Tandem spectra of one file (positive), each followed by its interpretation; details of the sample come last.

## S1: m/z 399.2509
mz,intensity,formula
83.0858,296,C6H11+
98.9841,156,H4O4P+
101.0963,381,C6H13O+
116.0707,63,
125.0002,87,C2H6O4P+
143.0105,161,C2H8O5P+
199.0731,999,C6H16O5P+
237.2215,77,
299.1611,396,C12H28O6P+
310.3096,57,
311.3133,181,
382.3884,62,
399.2498,88,precursor
Assignment: Level 3: C18H39O7P | [M+H]+ | Tri(butoxyethyl)phosphate or isomer | CCCCOCCOP(=O)(OCCOCCCC)OCCOCCCC. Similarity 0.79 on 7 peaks. RT = 5.3 min

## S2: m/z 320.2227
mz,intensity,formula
81.0701,75,C6H9+
95.0856,61,C7H11+
105.0700,48,C8H9+
107.0854,65,C8H11+
109.1015,80,C8H13+
111.1169,58,C8H15+
119.0857,53,C9H11+
120.0809,999,C8H10N+ phenylalanine immonium
121.1011,52,C9H13+
135.1169,58,C10H15+
139.1119,56,C9H15O+
147.1168,122,C11H15+
166.0865,726,C9H12NO2+ (piece *NC(Cc1ccccc1)C(=O)O)
175.1484,46,C13H19+
303.2321,41,
Assignment: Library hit: Phe-C10:0; C19H29NO3; [M+H]+; CCCCCCCCCC(=O)NC(Cc1ccccc1)C(=O)O. RT = 5.1 min

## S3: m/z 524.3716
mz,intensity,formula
86.0966,180,C5H12N+
104.1071,799,C5H14NO+
124.9999,84,C2H6O4P+
184.0735,999,C5H15NO4P+
506.3617,68,C26H53NO6P+ (loss of H2O)
524.3719,151,precursor
Assignment: lysophosphatidylcholine; LPC 18:0; C26H54NO7P; [M+H]+. RT = 5.4 min

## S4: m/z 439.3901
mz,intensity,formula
81.0701,53,C6H9+
83.0858,106,C6H11+
95.0857,64,C7H11+
97.1013,113,C7H13+
109.1013,35,C8H13+
111.1171,39,C8H15+
112.0758,40,C6H10NO+
116.0707,82,C5H10NO2+
121.1012,74,C9H13+
135.1169,52,C10H15+
265.2527,107,C18H33O+
282.2793,31,C18H36NO+
334.3086,46,
336.3270,39,C22H42NO+
380.3165,752,C23H42NO3+ (loss of C3H9N)
439.3898,999,precursor
Assignment: The ion is C26H51N2O3+. RT = 5.4 min

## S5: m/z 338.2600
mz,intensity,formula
91.0544,779,C7H7+
92.0261,34,C3H7ClN+
212.2380,62,C14H30N+
246.1987,206,C14H29ClN+ (loss of C7H8)
338.2620,999,precursor
Assignment: The ion is C21H37ClN+. Class: Benzene and substituted derivatives. RT = 5.2 min

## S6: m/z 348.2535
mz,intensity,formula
91.0542,46,C7H7+
120.0809,999,C8H10N+
166.0866,544,C9H12NO2+
Assignment: The ion is C21H34NO3+. Class: Carboxylic acids and derivatives. RT = 5.4 min

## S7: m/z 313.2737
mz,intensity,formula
81.0701,170,C6H9+
83.0858,168,C6H11+
85.1014,206,C6H13+
89.0599,14,
95.0856,295,C7H11+
97.1014,101,C7H13+
103.0754,14,C5H11O2+
109.1013,175,C8H13+
111.1169,37,C8H15+
123.1169,84,C9H15+
137.1331,30,C10H17+
192.9116,21,
248.9008,48,
257.2481,95,C16H33O2+ (loss of C3H4O)
266.9115,20,
295.2268,14,
313.2737,999,precursor
Assignment: The ion is C19H37O3+. Class: Glycerolipids. RT = 5.0 min

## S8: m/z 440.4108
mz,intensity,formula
85.0650,46,C5H9O+
102.0915,176,C5H12NO+
123.1171,55,C9H15+
130.9012,31,
283.2628,511,C18H35O2+
300.2899,140,C18H38NO2+
340.3216,727,C21H42NO2+
440.4105,999,precursor
Assignment: C27H54NO3+; most likely C27H53NO3 as [M+H]+. No structure assigned. Class: Fatty Acyls. RT = 5.7 min.
Structure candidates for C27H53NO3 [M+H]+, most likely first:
0.20 CCCCCCCCCCCCCCCC(=O)OCCN1C(C)(C)CC(O)CC1(C)C (in silico)
0.80 other

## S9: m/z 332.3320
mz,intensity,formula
91.0543,500,C7H7+
119.0857,59,C9H11+
136.1121,327,C9H14N+
240.2689,158,C16H34N+ (loss of C7H8)
332.3313,999,precursor
Assignment: The ion is C23H42N+. Class: Benzene and substituted derivatives. RT = 5.4 min

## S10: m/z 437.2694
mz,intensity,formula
175.1483,50,C13H19+
205.0862,999,C12H13O3+
215.1800,59,C16H23+
233.1903,933,C16H25O+
437.2685,245,precursor
Assignment: The ion is C28H37O4+. RT = 5.3 min

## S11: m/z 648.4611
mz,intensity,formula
81.0702,178,C6H9+
83.0858,145,C6H11+
95.0857,168,C7H11+
97.1014,136,C7H13+
109.1013,131,C8H13+
121.1013,69,C9H13+
123.1169,96,C9H15+
135.1169,55,C10H15+
507.4414,999,C32H59O4+
Assignment: PE 29:1, C34H66NO8P, [M+H]+; phosphatidylethanolamine by its class-specific fragments. RT = 5.5 min

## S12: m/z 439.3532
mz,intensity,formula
112.0757,999,C6H10NO+
129.1023,136,C6H13N2O+
130.0866,103,C6H12NO2+
171.1137,48,C8H15N2O2+
172.0970,603,C8H14NO3+
189.0910,113,C12H13O2+
189.1234,727,C8H17N2O3+
439.3554,47,precursor
Assignment: C25H47N2O4+; most likely C25H46N2O4 as [M+H]+. No structure assigned. RT = 5.3 min

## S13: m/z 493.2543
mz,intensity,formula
81.0701,65,C6H9+
95.0856,45,C7H11+
176.9925,292,C3H7NaO5P+
195.0031,999,C3H9NaO6P+
269.0405,52,C6H15NaO8P+
299.2579,495,C18H35O3+
401.2072,103,C18H35NaO6P+ (loss of C3H8O3)
475.2433,43,C21H41NaO8P+ (loss of H2O)
493.2539,597,precursor
Assignment: [M+Na]+ of LPG 15:0, C21H43O9P. RT = 5.0 min

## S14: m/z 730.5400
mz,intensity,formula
79.0545,75,C6H7+
81.0702,245,C6H9+
83.0858,68,C6H11+
85.1015,58,C6H13+
93.0702,165,C7H9+
95.0858,221,C7H11+
105.0699,43,C8H9+
107.0857,123,C8H11+
109.1014,161,C8H13+
121.1016,73,C9H13+
123.1168,47,C9H15+
135.1167,73,C10H15+
169.0261,128,C4H10O5P+
184.0737,176,C5H15NO4P+
573.4922,66,
575.5070,48,
589.5182,69,C38H69O4+
601.5198,999,C39H69O4+
Assignment: The ion is C40H77NO8P+. Class: Glycerophospholipids. RT = 5.5 min

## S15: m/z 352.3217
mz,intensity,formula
292.3000,999,C20H38N+ (loss of C2H4O2)
293.2836,120,C20H37O+ (loss of C2H5NO)
334.3110,89,C22H40NO+ (loss of H2O)
352.3216,134,precursor
Assignment: The ion is C22H42NO2+. RT = 5.1 min

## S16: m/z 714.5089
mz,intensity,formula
79.0544,95,C6H7+
81.0701,162,C6H9+
93.0701,152,C7H9+
95.0857,198,C7H11+
107.0858,88,C8H11+
109.1011,109,C8H13+
119.0854,42,C9H11+
121.1008,129,C9H13+
135.1171,41,C10H15+
573.4890,999,C37H65O4+
Assignment: phosphatidylethanolamine; PE 34:3; C39H72NO8P; [M+H]+. RT = 5.4 min

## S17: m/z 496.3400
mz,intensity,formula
81.0702,81,C6H9+
86.0967,180,C5H12N+
95.0855,125,C7H11+
104.1072,841,C5H14NO+
125.0002,42,C2H6O4P+
184.0736,999,C5H15NO4P+
299.2582,525,C18H35O3+
496.3421,127,precursor
Assignment: Lipid: LPC 16:0 (C24H50NO7P, [M+H]+). Branching and the place of the chain on the backbone are not determined. RT = 5.2 min

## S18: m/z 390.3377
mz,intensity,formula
121.0649,999,C8H9O+
138.0914,324,C8H12NO+
390.3372,213,precursor
Assignment: C25H44NO2+; most likely C25H43NO2 as [M+H]+. No structure assigned. Class: Phenols. RT = 5.7 min

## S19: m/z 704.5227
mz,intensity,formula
81.0701,216,C6H9+
83.0857,83,C6H11+
85.1014,63,C6H13+
93.0700,47,C7H9+
95.0857,228,C7H11+
97.1012,54,C7H13+
109.1013,115,C8H13+
123.1169,65,C9H15+
169.0264,78,C4H10O5P+
563.5030,49,C36H67O4+
575.5037,999,C37H67O4+
Assignment: The ion is C38H75NO8P+. Class: Glycerophospholipids. RT = 5.6 min

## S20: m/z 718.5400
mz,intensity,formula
81.0700,220,C6H9+
83.0858,153,C6H11+
95.0857,247,C7H11+
97.1012,79,C7H13+
109.1015,134,C8H13+
121.1011,75,C9H13+
184.0734,224,C5H15NO4P+
265.2524,68,C18H33O+
575.5018,112,C37H67O4+
577.5190,999,C37H69O4+
Assignment: The ion is C39H77NO8P+. Class: Glycerophospholipids. RT = 5.6 min

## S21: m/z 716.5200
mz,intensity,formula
79.0545,44,C6H7+
81.0701,256,C6H9+
83.0858,79,C6H11+
85.1016,78,C6H13+
93.0701,71,C7H9+
95.0856,232,C7H11+
109.1015,138,C8H13+
575.5032,999,C37H67O4+
Assignment: Fragments are those of a phosphatidylethanolamine. Mass fits PE 34:2, C39H74NO8P, as [M+H]+. RT = 5.3 min

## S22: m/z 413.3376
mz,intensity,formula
112.0759,999,C6H10NO+
129.1022,65,C6H13N2O+
130.0863,88,C6H12NO2+
172.0970,482,C8H14NO3+
189.1235,555,C8H17N2O3+
395.3264,47,C23H43N2O3+ (loss of H2O)
413.3407,90,precursor
Assignment: C23H45N2O4+; most likely C23H44N2O4 as [M+H]+. No structure assigned. Class: Carboxylic acids and derivatives. RT = 5.2 min.
Structure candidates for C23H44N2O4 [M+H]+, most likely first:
0.13 CCCCCCCCCCCCCCC(=O)NCCCCC(NC(C)=O)C(=O)O (in silico)
0.87 other

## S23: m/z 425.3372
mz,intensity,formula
112.0758,999,C6H10NO+
129.1024,111,C6H13N2O+
130.0867,73,C6H12NO2+
154.0866,70,C8H12NO2+
172.0970,479,C8H14NO3+
189.1236,486,C8H17N2O3+
407.3282,51,C24H43N2O3+ (loss of H2O)
425.3370,60,precursor
Assignment: C24H45N2O4+; most likely C24H44N2O4 as [M+H]+. No structure assigned. RT = 5.2 min

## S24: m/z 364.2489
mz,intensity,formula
119.0492,74,C8H7O+
123.0441,66,C7H7O2+
136.0759,999,C8H10NO+
147.0441,99,C9H7O2+
165.0549,526,C9H9O3+
182.0814,748,C9H12NO3+
Assignment: Level 2: N-Dodecanoyl-L-Tyrosine | C21H33NO4 | [M+H]+ | CCCCCCCCCCCC(=O)NC(Cc1ccc(O)cc1)C(=O)O Branching and double-bond position are not determined by this spectrum. RT = 5.1 min

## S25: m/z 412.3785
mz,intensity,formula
84.0808,37,C5H10N+
85.0650,62,C5H9O+
102.0915,186,C5H12NO+
123.1170,52,C9H15+
255.2318,609,C16H31O2+
272.2584,132,C16H34NO2+
312.2895,826,C19H38NO2+
412.3787,999,precursor
Assignment: C25H50NO3+; most likely C25H49NO3 as [M+H]+. No structure assigned. RT = 5.3 min.
Structure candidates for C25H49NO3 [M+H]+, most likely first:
0.18 CCCCCCCCCCCCCC(=O)OCCN1C(C)(C)CC(O)CC1(C)C (in silico)
0.82 other

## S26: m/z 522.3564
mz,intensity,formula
86.0967,194,C5H12N+
104.1071,751,C5H14NO+
125.0000,91,C2H6O4P+
184.0736,999,C5H15NO4P+
504.3456,98,C26H51NO6P+ (loss of H2O)
522.3552,152,precursor
Assignment: lysophosphatidylcholine; LPC 18:1; C26H52NO7P; [M+H]+. RT = 5.2 min

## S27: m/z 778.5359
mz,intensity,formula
81.0701,76,C6H9+
86.0966,543,C5H12N+
89.0599,64,
93.0699,68,C7H9+
95.0857,85,C7H11+
109.1012,43,C8H13+
125.0001,73,
146.9819,999,C2H5NaO4P+
184.0735,866,
283.2631,94,C18H35O2+
573.4874,133,
595.4705,532,
719.4639,265,C39H69NaO8P+ (loss of C3H9N)
778.5370,212,precursor
Assignment: C42H78NNaO8P+; most likely C42H78NO8P as [M+Na]+. No structure assigned. Class: Glycerophospholipids. RT = 5.5 min

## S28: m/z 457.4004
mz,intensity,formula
88.0758,36,C4H10NO+
112.0758,57,C6H10NO+
116.0707,458,C5H10NO2+
158.0814,176,C7H12NO3+
380.3165,108,C23H42NO3+ (loss of C3H11NO)
398.3270,218,C23H44NO4+ (loss of C3H9N)
457.4004,999,precursor
Assignment: The ion is C26H53N2O4+. RT = 5.2 min

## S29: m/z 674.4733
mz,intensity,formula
81.0703,206,C6H9+
83.0858,59,C6H11+
85.1014,50,C6H13+
87.0443,51,C4H7O2+
89.0599,490,
95.0857,333,C7H11+
97.1014,56,C7H13+
109.1013,141,C8H13+
123.1171,59,C9H15+
133.0860,270,
135.1171,49,C10H15+
177.1126,48,
283.2635,999,C18H35O2+
284.2674,120,
285.2425,133,C17H33O3+
299.2578,291,C18H35O3+
311.2929,91,
533.4570,645,C34H61O4+
Assignment: phosphatidylethanolamine; PE 31:2; C36H68NO8P; [M+H]+. RT = 5.6 min

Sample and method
Source: Bacillus cereus
Acquired on: Q Exactive
Preparation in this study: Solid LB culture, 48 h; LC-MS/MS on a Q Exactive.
Time: 48 h
Strain: AH187
Medium: LB agar
Genotype: wild type
Title: Baccereus
